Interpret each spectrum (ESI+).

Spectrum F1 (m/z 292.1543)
strong (>30%): 292.154 [precursor]
medium (5-30%): 274.144 [C16H20NO3+ loss of H2O]
weak (<5%): 79.088 83.049 [C5H7O+] 84.081 [C5H10N+] 96.081 [C6H10N+] 105.070 [C8H9+] 110.060 [C6H8NO+] 110.097 [C7H12N+] 118.050 [C4H8NO3+] 119.085 [C9H11+] 133.065 [C9H9O+] 134.096 [C9H12N+] 176.143 [C12H18N+] 192.101 202.086 [C12H12NO2+ loss of C4H10O2] 215.923 218.117 [C13H16NO2+ loss of C3H6O2] 232.133 246.077 246.113 [C14H16NO3+ loss of C2H6O] 246.149 [C15H20NO2+ loss of CH2O2] 260.127 274.111 274.172 275.138
-> Composition C16H22NO4+; not identified further. Eluted at 83 s.

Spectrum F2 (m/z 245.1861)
strong (>30%): 100.112 [C6H14N+] 245.186 [precursor]
medium (5-30%): 55.055 [C4H7+] 69.034 [C4H5O+] 74.097 [C4H12N+] 83.086 [C6H11+] 99.044 [C5H7O2+] 101.060 [C5H9O2+] 110.060 [C6H8NO+] 114.055 [C5H8NO2+] 117.139 [C6H17N2+] 125.071 [C6H9N2O+] 128.019 129.055 [C6H9O3+] 140.070 142.049 143.086 171.080 173.096 185.092 195.149 [C11H19N2O+ loss of CH6O2] 196.133 [C11H18NO2+ loss of CH7NO] 199.074 199.111 210.112 213.160 [C11H21N2O2+ loss of CH4O] 220.886 221.772 227.104
weak (<5%): 74.061 [C3H8NO+] 100.025 125.061 [C7H9O2+] 128.071 [C6H10NO2+] 157.101 200.107 227.080
-> C12H25N2O3+; most likely C12H24N2O3 as [M+H]+. No structure assigned. Eluted at 93 s.
Possible structures for C12H24N2O3 [M+H]+ (probability): 6-(6-aminohexylamino)-6-oxohexanoic acid, NCCCCCCNC(=O)CCCCC(=O)O (in silico) (0.13); COC(=O)CCCC(=O)NCCCCCCN (in silico) (0.04); none of these (0.83)

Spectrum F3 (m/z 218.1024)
strong (>30%): 100.076 [C5H10NO+]
medium (5-30%): 100.040 [C4H6NO2+] 101.060 [C5H9O2+] 126.055 154.086 [C8H12NO2+ loss of CH2O2 + H2O] 182.081 [C9H12NO3+ loss of 2 H2O] 200.091
weak (<5%): 83.049 [C5H7O+] 84.045 101.024 [C4H5O3+] 112.039 112.076 194.941 200.073 200.143 212.951
-> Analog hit: 3-hydroxybutyroyl 5-aminovaleric acid | CC(O)CC(=O)NCCCCC(=O)O | [M+H]+ | delta +13.9793 | +O -H2. Likely C9H15NO5, observed as [M+H]+. Treat the relationship as a lead only. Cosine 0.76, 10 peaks. Eluted at 96 s.

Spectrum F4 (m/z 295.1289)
strong (>30%): 277.118 [C14H17N2O4+ loss of H2O] 295.129 [precursor]
medium (5-30%): 110.060 [C6H8NO+] 159.081 [C11H11O+] 162.091 [C10H12NO+] 175.076 [C11H11O2+] 204.102 [C12H14NO2+ loss of C2H5NO3] 206.081 [C11H12NO3+ loss of C3H7NO2] 206.118 [C12H16NO2+ loss of C2H3NO3] 231.112 232.097 [C13H14NO3+ loss of CH5NO2] 233.129 [C13H17N2O2+ loss of CH2O3] 234.112 235.107 249.085 249.124 [C13H17N2O3+ loss of CH2O2] 259.108 [C14H15N2O3+ loss of 2 H2O] 263.103 [C13H15N2O4+ loss of CH4O] 277.082 277.155 278.104
weak (<5%): 69.034 [C4H5O+] 83.050 [C5H7O+] 126.055 [C6H8NO2+] 131.086 [C10H11+] 138.091 [C8H12NO+] 143.086 [C11H11+] 151.087 [C8H11N2O+] 178.087 [C10H12NO2+] 188.108 [C12H14NO+] 189.090 190.087 [C11H12NO2+] 234.076 245.093 [C13H13N2O3+ loss of CH6O2] 250.107 278.069
-> Composition C14H19N2O5+; not identified further. Eluted at 84 s.

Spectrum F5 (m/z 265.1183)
strong (>30%): 265.118 [precursor]
medium (5-30%): 173.060 [C11H9O2+ loss of C2H8N2O2] 174.091 176.107 [C11H14NO+ loss of C2H3NO3] 191.070 [C11H11O3+ loss of C2H6N2O] 202.086 [C12H12NO2+ loss of CH5NO2] 205.097 [C11H13N2O2+ loss of C2H4O2] 219.112 220.096 221.128 233.129 247.108 [C13H15N2O3+ loss of H2O] 247.143 248.092 [C13H14NO4+ loss of NH3]
weak (<5%): 91.055 [C7H7+] 105.070 [C8H9+] 119.086 [C9H11+] 131.086 [C10H11+] 136.075 [C8H10NO+] 147.080 [C10H11O+] 148.075 [C9H10NO+] 149.059 [C9H9O2+] 159.081 [C11H11O+] 161.059 162.091 [C10H12NO+] 163.074 173.096 [C12H13O+ loss of CH4N2O3] 175.075 [C11H11O2+ loss of C2H6N2O2] 177.054 192.101 203.118 [C12H15N2O+ loss of CH2O3] 204.102 [C12H14NO2+ loss of CH3NO2] 219.064 233.090 237.123 [C12H17N2O3+ loss of CO] 248.129
-> Composition C13H17N2O4+; not identified further. Eluted at 104 s.

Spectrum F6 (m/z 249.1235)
strong (>30%): 249.124 [precursor]
medium (5-30%): 203.120 231.113 [C13H15N2O2+ loss of H2O]
weak (<5%): 69.034 [C4H5O+] 83.050 [C5H7O+] 91.055 [C7H7+] 105.071 [C8H9+] 119.086 [C9H11+] 131.085 [C10H11+] 133.066 [C9H9O+] 133.101 [C10H13+] 147.080 [C10H11O+] 159.080 160.075 [C10H10NO+ loss of C3H7NO2] 161.060 [C10H9O2+ loss of C3H8N2O] 162.091 [C10H12NO+ loss of C3H5NO2] 163.087 [C9H11N2O+ loss of C4H6O2] 164.094 175.074 178.087 [C10H12NO2+ loss of C3H5NO] 189.103 [C11H13N2O+ loss of C2H4O2] 192.138 203.069 204.064 204.101 205.098 [C11H13N2O2+ loss of C2H4O] 205.133 [C12H17N2O+ loss of CO2] 207.079 217.097 [C12H13N2O2+ loss of CH4O] 221.130 [C12H17N2O2+ loss of CO] 223.155 223.178 231.075 231.149 232.095
-> Composition C13H17N2O3+; not identified further. Eluted at 95 s.

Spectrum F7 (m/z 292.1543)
strong (>30%): 292.154 [precursor]
medium (5-30%): 274.108 274.144 [C16H20NO3+ loss of H2O]
weak (<5%): 73.036 73.045 74.097 [C4H12N+] 84.081 [C5H10N+] 96.081 [C6H10N+] 99.044 [C5H7O2+] 105.071 [C8H9+] 119.085 [C9H11+] 124.076 [C7H10NO+] 136.075 [C8H10NO+] 137.059 [C8H9O2+] 138.054 160.112 [C11H14N+] 174.091 [C11H12NO+] 174.127 176.107 [C11H14NO+] 186.091 204.102 [C12H14NO2+ loss of C4H8O2] 214.085 218.119 [C13H16NO2+ loss of C3H6O2] 228.138 [C15H18NO+ loss of CH2O2 + H2O] 230.116 231.113 232.096 246.112 246.150 [C15H20NO2+ loss of CH2O2] 247.107 248.128 [C14H18NO3+ loss of C2H4O] 256.133 [C16H18NO2+ loss of 2 H2O] 274.178 275.106 275.137
-> Composition C16H22NO4+; not identified further. Eluted at 89 s.

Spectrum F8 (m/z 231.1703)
strong (>30%): 114.092 [C6H12NO+]
medium (5-30%): 55.055 [C4H7+] 86.097 [C5H12N+] 100.076 [C5H10NO+] 128.071 [C6H10NO2+] 131.118 [C6H15N2O+] 168.138 [C10H18NO+ loss of CH5NO2] 196.133 [C11H18NO2+ loss of H2O + NH3] 213.160 [C11H21N2O2+ loss of H2O] 214.143 [C11H20NO3+ loss of NH3]
weak (<5%): 69.071 [C5H9+] 72.081 83.050 [C5H7O+] 96.081 101.060 [C5H9O2+] 110.060 111.044 [C6H7O2+] 140.070 185.095 186.149 202.122 231.172 [precursor]
-> Composition C11H23N2O3+; not identified further. Eluted at 100 s.

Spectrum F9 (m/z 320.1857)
strong (>30%): 320.186 [precursor]
medium (5-30%): 74.097 [C4H12N+] 206.050 219.190
weak (<5%): 57.071 [C4H9+] 69.034 [C4H5O+] 70.066 [C4H8N+] 80.044 102.055 [C4H8NO2+] 110.060 [C6H8NO+] 122.059 [C7H8NO+] 124.162 162.128 [C11H16N+] 174.091 [C11H12NO+] 176.071 [C10H10NO2+] 186.058 200.107 [C13H14NO+] 210.112 [C11H16NO3+] 214.089 220.133 [C13H18NO2+] 230.153 231.115 232.133 [C14H18NO2+ loss of C4H8O2] 233.094 246.078 246.149 [C15H20NO2+ loss of C3H6O2] 256.099 258.148 274.181 [C17H24NO2+ loss of CH2O2] 275.098 276.128 292.122 302.105 302.141 302.177 [C18H24NO3+ loss of H2O] 303.099
-> Composition C18H26NO4+; not identified further. Eluted at 91 s.

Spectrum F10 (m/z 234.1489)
strong (>30%): 234.149 [precursor]
weak (<5%): 59.050 [C3H7O+] 73.029 [C3H5O2+] 84.045 [C4H6NO+] 96.045 [C5H6NO+] 97.065 [C6H9O+] 98.061 [C5H8NO+] 99.044 [C5H7O2+] 100.076 [C5H10NO+] 102.092 [C5H12NO+] 110.060 [C6H8NO+] 111.045 [C6H7O2+] 113.060 [C6H9O2+] 113.964 124.076 [C7H10NO+] 125.060 [C7H9O2+] 131.975 142.087 [C7H12NO2+ loss of C7H8] 146.117 [C7H16NO2+ loss of C7H4] 161.120 [C11H15N+•] 166.087 [C9H12NO2+ loss of C5H8] 174.091 [C11H12NO+ loss of C3H8O] 174.128 [C12H16N+ loss of C2H4O2] 184.097 188.070 188.107 [C12H14NO+ loss of C2H6O] 188.144 [C13H18N+ loss of CH2O2] 203.082 206.081 206.118 [C12H16NO2+ loss of C2H4] 210.948 216.029 216.102 216.139 [C14H18NO+ loss of H2O] 219.125 [C13H17NO2+•] 220.766
-> Composition C14H20NO2+; not identified further. Eluted at 95 s.

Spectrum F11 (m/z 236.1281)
strong (>30%): 200.107 [C13H14NO+ loss of 2 H2O] 218.117 [C13H16NO2+ loss of H2O] 236.129 [precursor]
medium (5-30%): 172.112 [C12H14N+ loss of CH2O2 + H2O] 174.128 [C12H16N+ loss of CH2O3] 190.086 [C11H12NO2+ loss of C2H6O] 190.123 [C12H16NO+ loss of CH2O2] 218.081
weak (<5%): 66.063 88.040 94.065 125.070 131.074 148.111 150.092 [C9H12NO+ loss of C4H6O2] 152.071 159.104 162.091 [C10H12NO+ loss of C3H6O2] 176.071 [C10H10NO2+ loss of C3H8O] 176.108 [C11H14NO+ loss of C2H4O2] 192.102 [C11H14NO2+ loss of C2H4O] 192.139 208.097 [C11H14NO3+ loss of C2H4] 218.140 218.155
-> C13H18NO3+; most likely C13H17NO3 as [M+H]+. No structure assigned. Eluted at 85 s.
Possible structures for C13H17NO3 [M+H]+ (probability): Virosine B, O=C1C=C2CC3C(O)CC2(O1)C1CCCCN31 (0.08); O=C1C=C2CC(O)C3CC2(O1)C1CCCCN31 (0.04); none of these (0.88)

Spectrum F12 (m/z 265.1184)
strong (>30%): 247.108 [C13H15N2O3+ loss of H2O] 265.118 [precursor]
medium (5-30%): 219.115 221.128 247.144
weak (<5%): 67.977 69.034 [C4H5O+] 91.055 [C7H7+] 105.070 [C8H9+] 119.085 [C9H11+] 136.075 [C8H10NO+] 148.076 [C9H10NO+] 149.060 [C9H9O2+] 151.074 162.092 [C10H12NO+] 173.060 [C11H9O2+ loss of C2H8N2O2] 173.109 [C11H13N2+ loss of C2H4O4] 174.092 [C11H12NO+ loss of C2H5NO3] 175.075 175.124 [C11H15N2+ loss of C2H2O4] 176.108 [C11H14NO+ loss of C2H3NO3] 178.086 [C10H12NO2+ loss of C3H5NO2] 201.054 [C12H9O3+ loss of CH8N2O] 202.085 203.118 [C12H15N2O+ loss of CH2O3] 204.103 [C12H14NO2+ loss of CH3NO2] 205.098 [C11H13N2O2+ loss of C2H4O2] 206.081 219.064 220.097 [C12H14NO3+ loss of CH3NO] 220.904 229.097 [C13H13N2O2+ loss of 2 H2O] 233.128 247.076 248.091 248.129
-> Composition C13H17N2O4+; not identified further. Eluted at 90 s.

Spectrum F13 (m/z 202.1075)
strong (>30%): 60.045 [C2H6NO+] 75.045 [C3H7O2+] 83.050 [C5H7O+] 84.045 [C4H6NO+] 98.060 [C5H8NO+] 110.060 [C6H8NO+ loss of C3H8O3] 111.044 [C6H7O2+ loss of C3H9NO2] 124.076 [C7H10NO+ loss of C2H6O3] 125.060 [C7H9O2+ loss of C2H7NO2] 126.055 [C6H8NO2+ loss of C3H8O2] 128.071 [C6H10NO2+ loss of C3H6O2] 140.071 [C7H10NO2+ loss of C2H6O2] 142.086 [C7H12NO2+ loss of C2H4O2] 184.097 [C9H14NO3+ loss of H2O] 202.107 [precursor]
medium (5-30%): 55.055 [C4H7+] 56.050 [C3H6N+] 59.050 [C3H7O+] 74.061 [C3H8NO+] 82.066 [C5H8N+] 84.081 [C5H10N+] 85.029 [C4H5O2+] 86.060 [C4H8NO+] 87.044 [C4H7O2+] 96.045 [C5H6NO+] 97.065 [C6H9O+] 99.044 [C5H7O2+] 100.076 [C5H10NO+] 101.060 [C5H9O2+] 112.076 [C6H10NO+ loss of C3H6O3] 114.092 [C6H12NO+ loss of C3H4O3] 143.071 [C7H11O3+ loss of C2H5NO] 152.071 [C8H10NO2+ loss of CH6O2] 160.097 [C7H14NO3+ loss of C2H2O] 170.081 [C8H12NO3+ loss of CH4O] 178.956
-> Composition C9H16NO4+; not identified further. Eluted at 83 s.

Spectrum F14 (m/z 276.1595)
strong (>30%): 276.160 [precursor]
medium (5-30%): 258.149 [C16H20NO2+ loss of H2O]
weak (<5%): 69.038 74.097 [C4H12N+] 84.045 [C4H6NO+] 98.060 [C5H8NO+] 110.024 [C5H4NO2+] 110.125 145.064 165.208 184.097 [C9H14NO3+ loss of C7H8] 216.138 [C14H18NO+ loss of C2H4O2] 230.118 [C14H16NO2+ loss of C2H6O] 230.152 232.108 232.133 [C14H18NO2+ loss of C2H4O] 258.082 258.116 259.108
-> Composition C16H22NO3+; not identified further. Eluted at 98 s.
Possible structures for C16H21NO3 [M+H]+ (probability): Annotine, CC12CC34C5CCCN3CC=CC4(O)C1CC5OC2=O (0.20); none of these (0.80)

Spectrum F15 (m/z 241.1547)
strong (>30%): 85.065 [C5H9O+] 96.081 [C6H10N+] 223.144 [C12H19N2O2+ loss of H2O] 241.156 [precursor]
medium (5-30%): 97.065 [C6H9O+] 195.113 [C10H15N2O2+ loss of C2H6O] 205.134 [C12H17N2O+ loss of 2 H2O] 219.222 223.108
weak (<5%): 82.066 84.081 93.070 100.076 110.060 113.108 114.092 121.065 124.076 [C7H10NO+] 128.070 150.091 152.071 167.083 178.087 181.099 183.102 196.096 224.090 224.129
-> Composition C12H21N2O3+; not identified further. Eluted at 85 s.

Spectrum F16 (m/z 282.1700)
strong (>30%): 282.169 [precursor]
medium (5-30%): 182.154 [C11H20NO+] 250.107 264.087 264.125
weak (<5%): 74.097 [C4H12N+] 110.060 [C6H8NO+] 126.054 [C6H8NO2+] 136.076 [C8H10NO+] 136.112 [C9H14N+] 147.080 [C10H11O+] 148.076 [C9H10NO+] 150.091 [C9H12NO+] 164.070 190.087 192.101 [C11H14NO2+ loss of C4H10O2] 194.117 [C11H16NO2+ loss of C4H8O2] 208.097 [C11H14NO3+ loss of C4H10O] 208.133 [C12H18NO2+ loss of C3H6O2] 218.081 218.117 [C13H16NO2+ loss of C2H8O2] 220.097 [C12H14NO3+ loss of C3H10O] 220.134 [C13H18NO2+ loss of C2H6O2] 222.075 222.125 [C13H18O3+•] 222.149 [C13H20NO2+ loss of C2H4O2] 226.109 236.091 236.130 236.165 [C14H22NO2+ loss of CH2O2] 237.120 246.074 246.115 264.160 [C15H22NO3+ loss of H2O] 264.193 265.120
-> Composition C15H24NO4+; not identified further. Eluted at 102 s.

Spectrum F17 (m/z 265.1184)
strong (>30%): 265.119 [precursor]
medium (5-30%): 174.115 [C11H14N2+•] 191.119 [C11H15N2O+ loss of C2H2O3] 219.113 [C12H15N2O2+ loss of CH2O2] 221.129 [C12H17N2O2+ loss of CO2] 237.124 [C12H17N2O3+ loss of CO] 247.108 [C13H15N2O3+ loss of H2O] 247.144
weak (<5%): 91.055 [C7H7+] 107.086 [C8H11+] 110.060 [C6H8NO+] 119.086 [C9H11+] 121.066 [C8H9O+] 124.076 [C7H10NO+] 135.080 [C9H11O+] 136.075 147.080 [C10H11O+] 149.060 [C9H9O2+] 152.070 [C8H10NO2+] 159.080 [C11H11O+] 173.108 [C11H13N2+ loss of C2H4O4] 174.091 [C11H12NO+ loss of C2H5NO3] 175.124 [C11H15N2+ loss of C2H2O4] 177.055 [C10H9O3+ loss of C3H8N2O] 201.103 [C12H13N2O+ loss of CH2O2 + H2O] 202.088 203.118 [C12H15N2O+ loss of CH2O3] 204.102 [C12H14NO2+ loss of CH3NO2] 205.100 215.081 220.097 [C12H14NO3+ loss of CH3NO] 229.097 [C13H13N2O2+ loss of 2 H2O] 233.091 237.086 247.078 248.092 [C13H14NO4+ loss of NH3]
-> Composition C13H17N2O4+; not identified further. Eluted at 84 s.

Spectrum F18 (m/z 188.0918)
strong (>30%): 60.045 [C2H6NO+] 83.050 [C5H7O+] 84.045 [C4H6NO+] 111.044 [C6H7O2+ loss of C2H7NO2] 126.055 [C6H8NO2+ loss of C2H6O2] 128.071 [C6H10NO2+ loss of C2H4O2] 170.081 [C8H12NO3+ loss of H2O]
medium (5-30%): 55.055 [C4H7+] 56.050 [C3H6N+] 69.034 [C4H5O+] 82.066 [C5H8N+] 85.029 [C4H5O2+] 86.061 [C4H8NO+] 98.060 [C5H8NO+ loss of C3H6O3] 100.076 [C5H10NO+ loss of C3H4O3] 110.060 [C6H8NO+ loss of C2H6O3] 114.055 [C5H8NO2+ loss of C3H6O2] 124.076 [C7H10NO+ loss of CH2O2 + H2O] 129.055 [C6H9O3+ loss of C2H5NO] 142.086 [C7H12NO2+ loss of CH2O2] 152.071 [C8H10NO2+ loss of 2 H2O] 160.076 160.097 [C7H14NO3+ loss of CO] 167.055 188.090 [precursor]
weak (<5%): 58.066 [C3H8N+] 81.028 84.081 [C5H10N+] 96.044 [C5H6NO+ loss of C3H8O3]
-> Composition C8H14NO4+; not identified further. Eluted at 83 s.

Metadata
Source given for the study: environmental samples
Mass spectrometer: Q Exactive
Setting: shipboard incubation experiment
Material: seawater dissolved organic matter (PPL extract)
Method: LC-MS/MS positive mode, Q Exactive
Title: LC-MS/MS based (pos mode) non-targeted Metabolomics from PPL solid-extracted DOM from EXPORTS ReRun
